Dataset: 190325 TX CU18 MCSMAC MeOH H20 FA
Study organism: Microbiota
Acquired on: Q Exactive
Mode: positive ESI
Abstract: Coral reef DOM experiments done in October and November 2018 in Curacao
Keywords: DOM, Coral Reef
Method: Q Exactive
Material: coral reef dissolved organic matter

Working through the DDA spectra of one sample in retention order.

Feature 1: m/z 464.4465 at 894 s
464.447 = 7 "C30H58NO2+ (precursor)";
338.341 = 40 "C22H44NO+";
321.315 = 10;
303.303 = 5;
149.133 = 4 "C11H17+";
144.138 = 75 "C8H18NO+";
144.102 = 6 "C7H14NO2+";
135.117 = 3;
127.112 = 36 "C8H15O+";
123.117 = 3;
121.101 = 4 "C9H13+";
114.092 = 3;
112.112 = 8 "C7H14N+";
112.076 = 6 "C6H10NO+";
111.117 = 4 "C8H15+";
109.101 = 100 "C8H13+";
107.086 = 3;
97.102 = 9 "C7H13+";
95.086 = 9 "C7H11+";
86.097 = 6 "C5H12N+";
83.086 = 15 "C6H11+";
81.070 = 9 "C6H9+"
Interpretation: Best ion formula, uncertain: C30H58NO2+.

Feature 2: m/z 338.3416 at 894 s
338.341 = 100 "C22H44NO+ (precursor)";
321.315 = 34;
303.304 = 23;
163.148 = 8 "C12H19+";
149.132 = 13 "C11H17+";
135.117 = 18 "C10H15+";
128.107 = 9 "C7H14NO+";
125.096 = 9 "C8H13O+";
123.117 = 8 "C9H15+";
121.101 = 15 "C9H13+";
114.092 = 14 "C6H12NO+";
111.117 = 19 "C8H15+";
111.081 = 11 "C7H11O+";
109.101 = 15 "C8H13+";
107.086 = 9 "C8H11+";
100.076 = 13 "C5H10NO+";
97.102 = 37 "C7H13+";
97.065 = 10 "C6H9O+";
95.086 = 23 "C7H11+";
85.102 = 10 "C6H13+";
83.086 = 39 "C6H11+";
81.070 = 21 "C6H9+"
Interpretation: Ion formula C22H44NO+; adduct and structure open. Class: Fatty Acyls.

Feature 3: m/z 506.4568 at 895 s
506.456 = 10 "C32H60NO3+ (precursor)";
474.431 = 6 "C31H56NO2+ loss of CH4O";
338.341 = 6 "C22H44NO+";
186.184 = 10;
186.149 = 100 "C10H20NO2+";
169.122 = 4;
168.138 = 6 "C10H18NO+";
154.159 = 6 "C10H20N+";
154.123 = 66 "C9H16NO+";
152.083 = 5;
151.112 = 4;
137.096 = 7 "C9H13O+";
136.112 = 5 "C9H14N+";
119.086 = 5 "C9H11+";
109.101 = 12 "C8H13+";
97.101 = 4;
95.086 = 9 "C7H11+";
93.070 = 6 "C7H9+";
91.055 = 4;
86.061 = 6 "C4H8NO+";
83.086 = 4 "C6H11+";
81.071 = 7 "C6H9+"
Interpretation: C32H60NO3+; most likely C32H59NO3 as [M+H]+. No structure assigned.
Candidates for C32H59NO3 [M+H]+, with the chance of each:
CCCCCCCCC=CCCCCCCCCCCCC(=O)NCC1(CC(=O)OC)CCCCC1 (in silico) 0.20
none of these 0.80
